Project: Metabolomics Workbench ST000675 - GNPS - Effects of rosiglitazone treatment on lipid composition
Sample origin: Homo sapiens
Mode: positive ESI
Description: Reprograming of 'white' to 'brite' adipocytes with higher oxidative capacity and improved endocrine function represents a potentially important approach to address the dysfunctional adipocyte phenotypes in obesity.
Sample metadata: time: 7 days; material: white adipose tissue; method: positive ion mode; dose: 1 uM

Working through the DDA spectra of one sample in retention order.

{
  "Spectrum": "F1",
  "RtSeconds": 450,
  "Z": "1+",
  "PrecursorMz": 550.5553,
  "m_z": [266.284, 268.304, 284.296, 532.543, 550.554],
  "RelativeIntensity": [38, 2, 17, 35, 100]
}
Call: Ion formula C36H72NO2+; adduct and structure open.
Fragment ions: 550.554 C36H72NO2+ precursor | 532.543 C36H70NO+ (loss of H2O) | 284.296 C18H38NO+ | 266.284 C18H36N+

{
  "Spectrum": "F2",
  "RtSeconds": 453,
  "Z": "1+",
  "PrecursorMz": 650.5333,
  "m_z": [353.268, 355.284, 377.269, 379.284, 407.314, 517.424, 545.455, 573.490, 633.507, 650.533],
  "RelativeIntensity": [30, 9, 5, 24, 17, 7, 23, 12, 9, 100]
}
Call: Likely formula C39H68O6 ([M+NH4]+, ion C39H72NO6+). Class: Glycerolipids.
Fragment ions: 650.533 C39H72NO6+ precursor | 633.507 C39H69O6+ (loss of NH3) | 573.490 C37H65O4+ (loss of C2H7NO2) | 545.455 C35H61O4+ | 517.424 C33H57O4+ | 407.314 C25H43O4+ | 379.284 C23H39O4+ | 377.269 C23H37O4+ | 355.284 C21H39O4+ | 353.268 C21H37O4+

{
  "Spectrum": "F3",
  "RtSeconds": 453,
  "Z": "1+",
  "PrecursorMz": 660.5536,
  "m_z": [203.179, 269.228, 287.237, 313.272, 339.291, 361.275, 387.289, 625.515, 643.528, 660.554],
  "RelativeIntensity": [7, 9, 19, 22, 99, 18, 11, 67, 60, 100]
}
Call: [M+NH4]+ of DG 38:5, C41H70O5 (rule-based lipid annotation). Only the total of carbons and double bonds is known.
Fragment ions: 660.554 C41H74NO5+ precursor | 643.528 C41H71O5+ (loss of NH3) | 387.289 C25H39O3+ | 361.275 C23H37O3+ | 339.291 C21H39O3+ | 313.272 C19H37O3+ | 287.237 C20H31O+ | 269.228 C20H29+ | 203.179 C15H23+

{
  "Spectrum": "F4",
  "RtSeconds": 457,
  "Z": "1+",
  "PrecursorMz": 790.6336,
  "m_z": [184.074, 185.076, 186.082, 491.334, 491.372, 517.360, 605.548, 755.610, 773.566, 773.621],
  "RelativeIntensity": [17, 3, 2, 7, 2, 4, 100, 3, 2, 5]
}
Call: Ion formula C44H89NO8P+; adduct and structure open. Class: Glycerophospholipids.
Fragment ions: 605.548 C39H73O4+ | 184.074 C5H15NO4P+

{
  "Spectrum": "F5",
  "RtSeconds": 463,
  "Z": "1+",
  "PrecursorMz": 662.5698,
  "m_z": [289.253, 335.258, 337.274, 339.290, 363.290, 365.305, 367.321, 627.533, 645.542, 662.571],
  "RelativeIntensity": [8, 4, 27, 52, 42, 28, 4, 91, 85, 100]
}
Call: diacylglycerol; DG 38:4; C41H72O5; [M+NH4]+.
Fragment ions: 662.571 C41H76NO5+ precursor | 645.542 C41H73O5+ (loss of NH3) | 627.533 C41H71O4+ (loss of H2O + NH3) | 367.321 C23H43O3+ | 365.305 C23H41O3+ | 363.290 C23H39O3+ | 339.290 C21H39O3+ | 337.274 C21H37O3+ | 335.258 C21H35O3+ | 289.253 C20H33O+

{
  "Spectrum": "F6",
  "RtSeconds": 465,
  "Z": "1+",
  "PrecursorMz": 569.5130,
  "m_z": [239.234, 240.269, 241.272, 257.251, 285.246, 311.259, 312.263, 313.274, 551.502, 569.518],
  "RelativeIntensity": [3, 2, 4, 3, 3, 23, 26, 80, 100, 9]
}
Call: Tentative composition C35H69O5+.
Fragment ions: 569.518 C35H69O5+ precursor | 551.502 C35H67O4+ (loss of H2O) | 313.274 C19H37O3+ | 311.259 C19H35O3+

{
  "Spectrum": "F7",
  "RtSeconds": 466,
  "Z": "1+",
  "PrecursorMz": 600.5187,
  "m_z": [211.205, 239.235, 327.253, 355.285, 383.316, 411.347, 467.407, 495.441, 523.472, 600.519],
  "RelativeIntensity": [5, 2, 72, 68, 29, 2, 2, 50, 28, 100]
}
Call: [M+NH4]+ of TG 32:0, C35H66O6 (rule-based lipid annotation). Only the total of carbons and double bonds is known.
Fragment ions: 600.519 C35H70NO6+ precursor | 523.472 C33H63O4+ (loss of C2H7NO2) | 495.441 C31H59O4+ | 383.316 C23H43O4+ | 355.285 C21H39O4+ | 327.253 C19H35O4+ | 211.205 C14H27O+

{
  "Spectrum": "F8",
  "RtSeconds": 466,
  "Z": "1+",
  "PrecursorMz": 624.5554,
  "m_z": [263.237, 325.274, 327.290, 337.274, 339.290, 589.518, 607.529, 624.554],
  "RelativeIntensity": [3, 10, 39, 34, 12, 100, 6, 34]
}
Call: diacylglycerol; DG 17:0_18:2; C38H70O5; [M+NH4]+.
Fragment ions: 624.554 C38H74NO5+ precursor | 607.529 C38H71O5+ (loss of NH3) | 589.518 C38H69O4+ (loss of H2O + NH3) | 339.290 C21H39O3+ | 337.274 C21H37O3+ | 327.290 C20H39O3+ | 325.274 C20H37O3+

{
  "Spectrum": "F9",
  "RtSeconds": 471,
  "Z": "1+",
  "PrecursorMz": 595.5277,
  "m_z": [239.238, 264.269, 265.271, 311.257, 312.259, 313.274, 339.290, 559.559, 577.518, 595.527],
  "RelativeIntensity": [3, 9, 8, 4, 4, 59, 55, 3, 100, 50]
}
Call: Tentative composition C37H71O5+.
Fragment ions: 595.527 C37H71O5+ precursor | 577.518 C37H69O4+ (loss of H2O) | 339.290 C21H39O3+ | 313.274 C19H37O3+

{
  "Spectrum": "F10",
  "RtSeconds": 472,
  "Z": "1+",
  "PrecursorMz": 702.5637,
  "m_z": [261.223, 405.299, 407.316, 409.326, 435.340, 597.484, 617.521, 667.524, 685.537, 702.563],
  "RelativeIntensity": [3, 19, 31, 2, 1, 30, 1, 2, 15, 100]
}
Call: Likely formula C43H72O6 ([M+NH4]+, ion C43H76NO6+). Class: Glycerolipids.
Fragment ions: 702.563 C43H76NO6+ precursor | 685.537 C43H73O6+ (loss of NH3) | 597.484 C39H65O4+ | 407.316 C25H43O4+ | 405.299 C25H41O4+ | 261.223 C18H29O+

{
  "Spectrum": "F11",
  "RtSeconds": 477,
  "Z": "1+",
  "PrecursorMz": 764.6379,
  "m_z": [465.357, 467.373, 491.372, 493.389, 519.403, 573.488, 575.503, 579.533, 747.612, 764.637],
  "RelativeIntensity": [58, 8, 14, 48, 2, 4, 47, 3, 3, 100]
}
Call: C46H86NO7+ fits the precursor and fragments; [M+NH4]+ of C46H82O7. Structure not assigned.
Fragment ions: 764.637 C46H86NO7+ precursor | 747.612 C46H83O7+ (loss of NH3) | 579.533 C37H71O4+ | 575.503 C37H67O4+ | 573.488 C37H65O4+ | 493.389 C30H53O5+ | 491.372 C30H51O5+ | 467.373 C28H51O5+ | 465.357 C28H49O5+

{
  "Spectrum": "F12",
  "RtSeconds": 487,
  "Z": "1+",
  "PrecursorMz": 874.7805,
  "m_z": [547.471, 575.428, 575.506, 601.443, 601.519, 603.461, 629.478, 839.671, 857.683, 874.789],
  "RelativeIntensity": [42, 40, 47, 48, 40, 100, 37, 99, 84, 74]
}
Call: Level 3: TG 52:3 | C55H100O6 | [M+NH4]+.
Fragment ions: 874.789 C55H104NO6+ precursor | 601.519 C39H69O4+ | 575.506 C37H67O4+ | 547.471 C35H63O4+

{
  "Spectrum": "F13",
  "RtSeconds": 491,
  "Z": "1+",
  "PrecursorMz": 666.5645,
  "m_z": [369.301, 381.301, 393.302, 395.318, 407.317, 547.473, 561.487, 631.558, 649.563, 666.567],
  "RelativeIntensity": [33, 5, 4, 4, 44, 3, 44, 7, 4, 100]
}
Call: triacylglycerol; TG 37:2; C40H72O6; [M+NH4]+.
Fragment ions: 666.567 C40H76NO6+ precursor | 561.487 C36H65O4+ | 547.473 C35H63O4+ | 407.317 C25H43O4+ | 395.318 C24H43O4+ | 393.302 C24H41O4+ | 381.301 C23H41O4+ | 369.301 C22H41O4+

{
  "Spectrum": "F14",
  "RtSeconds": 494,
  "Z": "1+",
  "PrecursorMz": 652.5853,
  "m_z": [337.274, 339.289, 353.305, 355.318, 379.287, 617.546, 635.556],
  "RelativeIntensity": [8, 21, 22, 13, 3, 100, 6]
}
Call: diacylglycerol; DG 37:2; C40H74O5; [M+NH4]+.
Fragment ions: 353.305 C22H41O3+ | 339.289 C21H39O3+ | 337.274 C21H37O3+

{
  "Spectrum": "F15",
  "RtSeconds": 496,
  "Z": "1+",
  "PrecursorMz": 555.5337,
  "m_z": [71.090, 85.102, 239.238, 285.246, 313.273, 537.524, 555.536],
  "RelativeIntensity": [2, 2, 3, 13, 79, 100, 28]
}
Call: Ion formula C35H71O4+; adduct and structure open. Class: Glycerolipids.
Fragment ions: 555.536 C35H71O4+ precursor | 537.524 C35H69O3+ (loss of H2O) | 313.273 C19H37O3+ | 285.246 C17H33O3+

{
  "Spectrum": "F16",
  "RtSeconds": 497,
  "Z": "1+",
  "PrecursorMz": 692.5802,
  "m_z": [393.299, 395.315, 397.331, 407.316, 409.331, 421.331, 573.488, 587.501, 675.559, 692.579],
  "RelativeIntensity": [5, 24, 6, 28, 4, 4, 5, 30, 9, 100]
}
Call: triacylglycerol; TG 39:3; C42H74O6; [M+NH4]+.
Fragment ions: 692.579 C42H78NO6+ precursor | 675.559 C42H75O6+ (loss of NH3) | 587.501 C38H67O4+ | 573.488 C37H65O4+ | 421.331 C26H45O4+ | 409.331 C25H45O4+ | 407.316 C25H43O4+ | 397.331 C24H45O4+ | 395.315 C24H43O4+ | 393.299 C24H41O4+

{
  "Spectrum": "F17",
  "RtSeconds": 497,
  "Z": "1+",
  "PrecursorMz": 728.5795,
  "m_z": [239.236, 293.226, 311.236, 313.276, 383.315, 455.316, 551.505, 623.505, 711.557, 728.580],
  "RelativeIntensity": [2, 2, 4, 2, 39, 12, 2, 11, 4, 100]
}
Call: Likely formula C45H74O6 ([M+NH4]+, ion C45H78NO6+). Class: Glycerolipids.
Fragment ions: 728.580 C45H78NO6+ precursor | 711.557 C45H75O6+ (loss of NH3) | 623.505 C41H67O4+ | 551.505 C35H67O4+ | 455.316 C29H43O4+ | 383.315 C23H43O4+ | 313.276 C19H37O3+ | 311.236 C22H31O+ | 293.226 C22H29+ | 239.236 C16H31O+

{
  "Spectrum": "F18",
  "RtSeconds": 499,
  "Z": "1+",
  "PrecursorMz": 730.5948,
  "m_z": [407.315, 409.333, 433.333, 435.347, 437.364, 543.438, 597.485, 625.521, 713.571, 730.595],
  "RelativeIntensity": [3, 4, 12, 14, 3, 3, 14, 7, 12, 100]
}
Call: triacylglycerol; TG 42:5; C45H76O6; [M+NH4]+. Only the total of carbons and double bonds is known.
Fragment ions: 730.595 C45H80NO6+ precursor | 713.571 C45H77O6+ (loss of NH3) | 625.521 C41H69O4+ | 597.485 C39H65O4+ | 543.438 C35H59O4+ | 437.364 C27H49O4+ | 435.347 C27H47O4+ | 433.333 C27H45O4+ | 409.333 C25H45O4+ | 407.315 C25H43O4+

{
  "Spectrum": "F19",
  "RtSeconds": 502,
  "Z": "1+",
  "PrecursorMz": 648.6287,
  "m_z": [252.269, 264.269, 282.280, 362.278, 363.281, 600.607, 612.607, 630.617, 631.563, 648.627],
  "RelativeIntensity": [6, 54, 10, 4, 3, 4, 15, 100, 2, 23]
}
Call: Lipid: Cer 18:1;O2/24:1 (C42H81NO3, [M+H]+).
Fragment ions: 648.627 C42H82NO3+ precursor | 630.617 C42H80NO2+ (loss of H2O) | 612.607 C42H78NO+ (loss of 2 H2O) | 600.607 C41H78NO+ (loss of CH4O2) | 282.280 C18H36NO+ | 264.269 C18H34N+ | 252.269 C17H34N+

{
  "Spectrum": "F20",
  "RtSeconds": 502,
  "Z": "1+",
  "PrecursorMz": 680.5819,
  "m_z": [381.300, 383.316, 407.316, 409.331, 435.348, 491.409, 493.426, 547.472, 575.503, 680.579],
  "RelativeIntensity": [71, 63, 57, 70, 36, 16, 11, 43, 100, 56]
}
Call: Lipid: TG 38:2 (C41H74O6, [M+NH4]+).
Fragment ions: 680.579 C41H78NO6+ precursor | 575.503 C37H67O4+ | 547.472 C35H63O4+ | 493.426 C31H57O4+ | 491.409 C31H55O4+ | 435.348 C27H47O4+ | 409.331 C25H45O4+ | 407.316 C25H43O4+ | 383.316 C23H43O4+ | 381.300 C23H41O4+

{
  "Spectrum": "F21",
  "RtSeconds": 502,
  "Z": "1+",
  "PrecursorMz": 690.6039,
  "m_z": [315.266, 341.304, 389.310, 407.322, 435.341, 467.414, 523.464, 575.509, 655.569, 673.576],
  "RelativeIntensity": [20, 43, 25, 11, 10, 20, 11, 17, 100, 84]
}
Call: [M+NH4]+ of DG 18:0_22:4, C43H76O5 (rule-based lipid annotation).
Fragment ions: 673.576 C43H77O5+ (loss of NH3) | 655.569 C43H75O4+ (loss of H2O + NH3) | 467.414 C29H55O4+ | 341.304 C21H41O3+

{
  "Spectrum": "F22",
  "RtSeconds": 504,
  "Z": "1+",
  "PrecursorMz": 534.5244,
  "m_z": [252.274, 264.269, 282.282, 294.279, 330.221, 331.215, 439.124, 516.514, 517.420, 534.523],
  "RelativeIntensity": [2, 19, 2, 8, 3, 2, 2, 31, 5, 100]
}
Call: Fragments are those of a ceramide. Mass fits Cer 18:1;O2/17:0, C35H69NO3, as [M+H-H2O]+.
Fragment ions: 534.523 C35H68NO2+ precursor | 516.514 C35H66NO+ (loss of H2O) | 294.279 C19H36NO+ | 282.282 C18H36NO+ | 264.269 C18H34N+

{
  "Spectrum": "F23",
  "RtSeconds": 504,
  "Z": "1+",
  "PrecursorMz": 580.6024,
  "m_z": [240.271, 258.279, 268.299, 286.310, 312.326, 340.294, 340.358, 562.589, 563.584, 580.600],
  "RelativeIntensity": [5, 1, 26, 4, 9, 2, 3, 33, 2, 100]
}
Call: Likely formula C38H77NO2 ([M+H]+, ion C38H78NO2+).
Fragment ions: 580.600 C38H78NO2+ precursor | 562.589 C38H76NO+ (loss of H2O) | 340.358 C22H46NO+ | 312.326 C20H42NO+ | 286.310 C18H40NO+ | 268.299 C18H38N+ | 240.271 C16H34N+
Structure candidates for C38H77NO2 [M+H]+, most likely first: 0.29 N-[(2S,3R)-3-hydroxyoctadecan-2-yl]icosanamide, CCCCCCCCCCCCCCCCCCCC(=O)NC(C)C(O)CCCCCCCCCCCCCCC | 0.10 N-(1-hydroxyoctadecan-2-yl)icosanamide, CCCCCCCCCCCCCCCCCCCC(=O)NC(CO)CCCCCCCCCCCCCCCC | 0.61 none of these

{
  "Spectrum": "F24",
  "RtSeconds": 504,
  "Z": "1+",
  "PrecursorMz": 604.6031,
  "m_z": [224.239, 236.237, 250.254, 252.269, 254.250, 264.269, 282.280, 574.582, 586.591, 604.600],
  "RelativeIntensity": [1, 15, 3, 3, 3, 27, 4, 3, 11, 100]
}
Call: Ion formula C40H78NO2+; adduct and structure open.
Fragment ions: 604.600 C40H78NO2+ precursor | 586.591 C40H76NO+ (loss of H2O) | 282.280 C18H36NO+ | 264.269 C18H34N+ | 254.250 C16H32NO+ | 252.269 C17H34N+ | 250.254 C17H32N+ | 236.237 C16H30N+

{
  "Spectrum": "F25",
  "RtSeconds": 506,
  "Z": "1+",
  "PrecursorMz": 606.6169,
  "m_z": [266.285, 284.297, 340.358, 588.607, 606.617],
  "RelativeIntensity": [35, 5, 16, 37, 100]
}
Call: Ion formula C40H80NO2+; adduct and structure open.
Fragment ions: 606.617 C40H80NO2+ precursor | 588.607 C40H78NO+ (loss of H2O) | 340.358 C22H46NO+ | 284.297 C18H38NO+ | 266.285 C18H36N+

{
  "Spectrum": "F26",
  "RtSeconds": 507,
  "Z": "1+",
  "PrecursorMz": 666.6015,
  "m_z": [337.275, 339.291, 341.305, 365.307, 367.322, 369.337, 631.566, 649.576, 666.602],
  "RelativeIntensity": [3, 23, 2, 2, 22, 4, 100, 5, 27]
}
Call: Fragments are those of a diacylglycerol. Mass fits DG 18:1_20:1, C41H76O5, as [M+NH4]+.
Fragment ions: 666.602 C41H80NO5+ precursor | 649.576 C41H77O5+ (loss of NH3) | 631.566 C41H75O4+ (loss of H2O + NH3) | 369.337 C23H45O3+ | 367.322 C23H43O3+ | 339.291 C21H39O3+

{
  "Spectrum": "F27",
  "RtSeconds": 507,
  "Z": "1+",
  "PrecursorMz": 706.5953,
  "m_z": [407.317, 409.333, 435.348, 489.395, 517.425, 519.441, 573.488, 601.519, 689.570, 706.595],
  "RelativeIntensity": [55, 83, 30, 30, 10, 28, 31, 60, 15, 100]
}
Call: [M+NH4]+ of TG 40:3, C43H76O6 (rule-based lipid annotation).
Fragment ions: 706.595 C43H80NO6+ precursor | 689.570 C43H77O6+ (loss of NH3) | 601.519 C39H69O4+ | 573.488 C37H65O4+ | 519.441 C33H59O4+ | 517.425 C33H57O4+ | 489.395 C31H53O4+ | 435.348 C27H47O4+ | 409.333 C25H45O4+ | 407.317 C25H43O4+

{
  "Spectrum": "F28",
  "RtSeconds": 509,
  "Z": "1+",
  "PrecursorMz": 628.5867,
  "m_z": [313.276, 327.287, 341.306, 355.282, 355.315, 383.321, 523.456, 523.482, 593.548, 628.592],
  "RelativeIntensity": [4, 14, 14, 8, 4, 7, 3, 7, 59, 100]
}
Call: Level 3: DG 17:0_18:0 | C38H74O5 | [M+NH4]+.
Fragment ions: 628.592 C38H78NO5+ precursor | 593.548 C38H73O4+ (loss of H2O + NH3) | 341.306 C21H41O3+ | 313.276 C19H37O3+

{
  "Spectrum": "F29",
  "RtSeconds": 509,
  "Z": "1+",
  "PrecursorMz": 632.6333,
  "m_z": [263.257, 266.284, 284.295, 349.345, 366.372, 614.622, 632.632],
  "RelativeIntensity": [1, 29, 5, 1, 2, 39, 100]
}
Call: Ion formula C42H82NO2+; adduct and structure open.
Fragment ions: 632.632 C42H82NO2+ precursor | 614.622 C42H80NO+ (loss of H2O) | 366.372 C24H48NO+ | 284.295 C18H38NO+ | 266.284 C18H36N+

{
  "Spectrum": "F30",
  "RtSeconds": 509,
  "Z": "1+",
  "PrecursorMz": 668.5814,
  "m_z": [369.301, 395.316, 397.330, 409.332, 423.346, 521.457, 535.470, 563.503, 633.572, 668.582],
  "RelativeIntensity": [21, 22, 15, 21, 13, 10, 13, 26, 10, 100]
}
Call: Ion formula C40H78NO6+; adduct and structure open.
Fragment ions: 668.582 C40H78NO6+ precursor | 563.503 C36H67O4+ | 535.470 C34H63O4+ | 521.457 C33H61O4+ | 423.346 C26H47O4+ | 409.332 C25H45O4+ | 397.330 C24H45O4+ | 395.316 C24H43O4+ | 369.301 C22H41O4+

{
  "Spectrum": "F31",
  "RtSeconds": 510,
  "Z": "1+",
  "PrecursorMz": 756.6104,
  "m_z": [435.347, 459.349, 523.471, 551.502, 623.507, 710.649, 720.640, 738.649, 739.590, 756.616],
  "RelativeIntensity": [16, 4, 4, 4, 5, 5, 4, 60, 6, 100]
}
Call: triacylglycerol; TG 44:6; C47H78O6; [M+NH4]+.
Fragment ions: 756.616 C47H82NO6+ precursor | 739.590 C47H79O6+ (loss of NH3) | 623.507 C41H67O4+ | 551.502 C35H67O4+ | 523.471 C33H63O4+ | 459.349 C29H47O4+ | 435.347 C27H47O4+

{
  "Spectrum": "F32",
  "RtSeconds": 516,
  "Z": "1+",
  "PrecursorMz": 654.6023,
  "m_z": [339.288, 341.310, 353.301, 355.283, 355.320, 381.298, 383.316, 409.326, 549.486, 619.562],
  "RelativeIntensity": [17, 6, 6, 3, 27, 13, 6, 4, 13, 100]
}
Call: Head-group and chain ions give diacylglycerol: DG 18:1_19:0, C40H76O5, [M+NH4]+.
Fragment ions: 383.316 C23H43O4+ | 355.320 C22H43O3+ | 339.288 C21H39O3+

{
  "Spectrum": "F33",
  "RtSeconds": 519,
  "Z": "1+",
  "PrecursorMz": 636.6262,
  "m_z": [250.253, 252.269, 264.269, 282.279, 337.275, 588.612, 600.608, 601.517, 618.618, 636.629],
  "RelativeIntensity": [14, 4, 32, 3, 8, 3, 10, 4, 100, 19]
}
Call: [M+H]+ of Cer 41:1;O2, C41H81NO3 (rule-based lipid annotation). Sum composition; the individual chains are not resolved.
Fragment ions: 636.629 C41H82NO3+ precursor | 618.618 C41H80NO2+ (loss of H2O) | 600.608 C41H78NO+ (loss of 2 H2O) | 337.275 C21H37O3+ | 264.269 C18H34N+ | 250.253 C17H32N+

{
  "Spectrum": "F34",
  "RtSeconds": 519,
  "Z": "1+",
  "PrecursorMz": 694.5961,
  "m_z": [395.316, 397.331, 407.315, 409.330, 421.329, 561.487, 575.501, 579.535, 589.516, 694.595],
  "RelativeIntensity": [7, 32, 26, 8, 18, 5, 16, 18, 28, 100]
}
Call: Level 3: TG 39:2 | C42H76O6 | [M+NH4]+.
Fragment ions: 694.595 C42H80NO6+ precursor | 589.516 C38H69O4+ | 579.535 C37H71O4+ | 575.501 C37H67O4+ | 561.487 C36H65O4+ | 421.329 C26H45O4+ | 409.330 C25H45O4+ | 407.315 C25H43O4+ | 397.331 C24H45O4+ | 395.316 C24H43O4+

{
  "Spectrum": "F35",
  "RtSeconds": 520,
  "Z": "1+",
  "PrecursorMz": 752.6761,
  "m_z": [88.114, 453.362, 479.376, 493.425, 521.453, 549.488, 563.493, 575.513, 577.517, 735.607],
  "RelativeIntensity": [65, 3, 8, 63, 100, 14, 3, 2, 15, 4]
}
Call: Formula only (level 4): ion C46H90NO6+; adduct uncertain.
Fragment ions: 577.517 C37H69O4+ | 549.488 C35H65O4+ | 493.425 C31H57O4+

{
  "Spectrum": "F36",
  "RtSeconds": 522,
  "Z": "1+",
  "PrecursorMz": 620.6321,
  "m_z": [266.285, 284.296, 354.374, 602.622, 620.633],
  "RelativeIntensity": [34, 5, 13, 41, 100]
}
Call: Ion formula C41H82NO2+; adduct and structure open.
Fragment ions: 620.633 C41H82NO2+ precursor | 602.622 C41H80NO+ (loss of H2O) | 354.374 C23H48NO+ | 284.296 C18H38NO+ | 266.285 C18H36N+
Structure candidates for C41H81NO2 [M+H]+, most likely first: 0.21 CCCCCCCCCCCCCC=CC(O)C(C)NC(=O)CCCCCCCCCCCCCCCCCCCCCC (in silico) | 0.79 none of these

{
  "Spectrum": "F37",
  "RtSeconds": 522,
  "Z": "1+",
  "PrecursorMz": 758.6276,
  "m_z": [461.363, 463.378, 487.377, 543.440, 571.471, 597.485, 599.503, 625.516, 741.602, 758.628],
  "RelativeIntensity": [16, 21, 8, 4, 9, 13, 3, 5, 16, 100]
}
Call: triacylglycerol; TG 44:5; C47H80O6; [M+NH4]+. Sum composition; the individual chains are not resolved.
Fragment ions: 758.628 C47H84NO6+ precursor | 741.602 C47H81O6+ (loss of NH3) | 625.516 C41H69O4+ | 599.503 C39H67O4+ | 597.485 C39H65O4+ | 571.471 C37H63O4+ | 543.440 C35H59O4+ | 487.377 C31H51O4+ | 463.378 C29H51O4+ | 461.363 C29H49O4+

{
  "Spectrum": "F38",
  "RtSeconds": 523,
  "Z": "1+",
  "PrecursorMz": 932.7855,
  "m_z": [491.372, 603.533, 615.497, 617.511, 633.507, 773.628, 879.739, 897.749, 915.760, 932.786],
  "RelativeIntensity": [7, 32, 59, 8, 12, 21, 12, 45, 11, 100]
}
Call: Tentative composition C57H106NO8+.
Fragment ions: 932.786 C57H106NO8+ precursor | 915.760 C57H103O8+ (loss of NH3) | 897.749 C57H101O7+ (loss of H2O + NH3) | 879.739 C57H99O6+ (loss of 2 H2O + NH3) | 773.628 C48H85O7+ | 633.507 C39H69O6+ | 617.511 C39H69O5+ | 615.497 C39H67O5+ | 603.533 C39H71O4+
